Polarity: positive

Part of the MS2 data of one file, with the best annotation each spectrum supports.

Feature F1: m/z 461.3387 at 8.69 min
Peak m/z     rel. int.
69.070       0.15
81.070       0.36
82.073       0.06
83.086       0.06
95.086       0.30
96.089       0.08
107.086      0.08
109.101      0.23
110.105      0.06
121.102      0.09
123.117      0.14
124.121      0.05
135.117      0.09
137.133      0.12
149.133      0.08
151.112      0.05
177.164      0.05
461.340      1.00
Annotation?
Composition C30H46NaO2+; not identified further. Another ion of the same compound would help confirm this. Confidence 0.98.
Peak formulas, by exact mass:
  69.070 = C5H9+
  81.070 = C6H9+
  83.086 = C6H11+
  95.086 = C7H11+
  107.086 = C8H11+
  109.101 = C8H13+
  121.102 = C9H13+
  123.117 = C9H15+
  135.117 = C10H15+
  137.133 = C10H17+
  149.133 = C11H17+
  151.112 = C10H15O+
  177.164 = C13H21+
  461.340 = C30H46NaO2+ (precursor)

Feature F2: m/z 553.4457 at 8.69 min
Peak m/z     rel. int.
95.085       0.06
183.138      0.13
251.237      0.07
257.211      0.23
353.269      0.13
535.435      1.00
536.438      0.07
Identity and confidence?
Composition C33H61O6+; not identified further. Likely class: Glycerolipids. Confidence 0.99.
Peak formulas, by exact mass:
  95.085 = C7H11+
  183.138 = C11H19O2+
  251.237 = C17H31O+
  257.211 = C15H29O3+
  353.269 = C21H37O4+
  535.435 = C33H59O5+ loss of H2O

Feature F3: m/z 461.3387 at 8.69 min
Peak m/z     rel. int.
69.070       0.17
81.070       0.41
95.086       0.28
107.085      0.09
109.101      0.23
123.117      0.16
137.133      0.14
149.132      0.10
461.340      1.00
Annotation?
Composition C30H46NaO2+; not identified further. Another ion of the same compound would help confirm this. Confidence 0.98.
Peak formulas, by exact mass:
  69.070 = C5H9+
  81.070 = C6H9+
  95.086 = C7H11+
  107.085 = C8H11+
  109.101 = C8H13+
  123.117 = C9H15+
  137.133 = C10H17+
  149.132 = C11H17+
  461.340 = C30H46NaO2+ (precursor)

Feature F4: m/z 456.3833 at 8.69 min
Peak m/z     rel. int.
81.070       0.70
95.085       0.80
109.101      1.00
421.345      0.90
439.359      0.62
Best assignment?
Composition C30H50NO2+; not identified further. Confidence 0.99.
Peak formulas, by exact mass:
  81.070 = C6H9+
  95.085 = C7H11+
  109.101 = C8H13+

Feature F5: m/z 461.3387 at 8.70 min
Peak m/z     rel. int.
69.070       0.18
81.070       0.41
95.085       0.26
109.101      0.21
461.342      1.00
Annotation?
Composition C30H46NaO2+; not identified further. Another ion of the same compound would help confirm this. Confidence 0.98.
Peak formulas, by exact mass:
  69.070 = C5H9+
  81.070 = C6H9+
  95.085 = C7H11+
  109.101 = C8H13+
  461.342 = C30H46NaO2+ (precursor)

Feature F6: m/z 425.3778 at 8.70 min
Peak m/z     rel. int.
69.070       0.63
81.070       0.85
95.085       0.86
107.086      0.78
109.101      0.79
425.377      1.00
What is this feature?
Composition C30H49O+; not identified further. Confidence 0.99.
Peak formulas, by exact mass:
  69.070 = C5H9+
  81.070 = C6H9+
  95.085 = C7H11+
  107.086 = C8H11+
  109.101 = C8H13+
  425.377 = C30H49O+ (precursor)

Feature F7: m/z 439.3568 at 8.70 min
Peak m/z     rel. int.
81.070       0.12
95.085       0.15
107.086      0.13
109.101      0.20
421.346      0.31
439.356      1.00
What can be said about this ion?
Composition C30H47O2+; not identified further. Likely class: Prenol lipids. Confidence 1.00.
Peak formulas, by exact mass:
  81.070 = C6H9+
  95.085 = C7H11+
  107.086 = C8H11+
  109.101 = C8H13+
  421.346 = C30H45O+ loss of H2O
  439.356 = C30H47O2+ (precursor)

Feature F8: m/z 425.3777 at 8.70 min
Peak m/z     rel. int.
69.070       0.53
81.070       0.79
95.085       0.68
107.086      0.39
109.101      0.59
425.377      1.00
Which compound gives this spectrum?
Composition C30H49O+; not identified further. Confidence 0.99.
Peak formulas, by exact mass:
  69.070 = C5H9+
  81.070 = C6H9+
  95.085 = C7H11+
  107.086 = C8H11+
  109.101 = C8H13+
  425.377 = C30H49O+ (precursor)
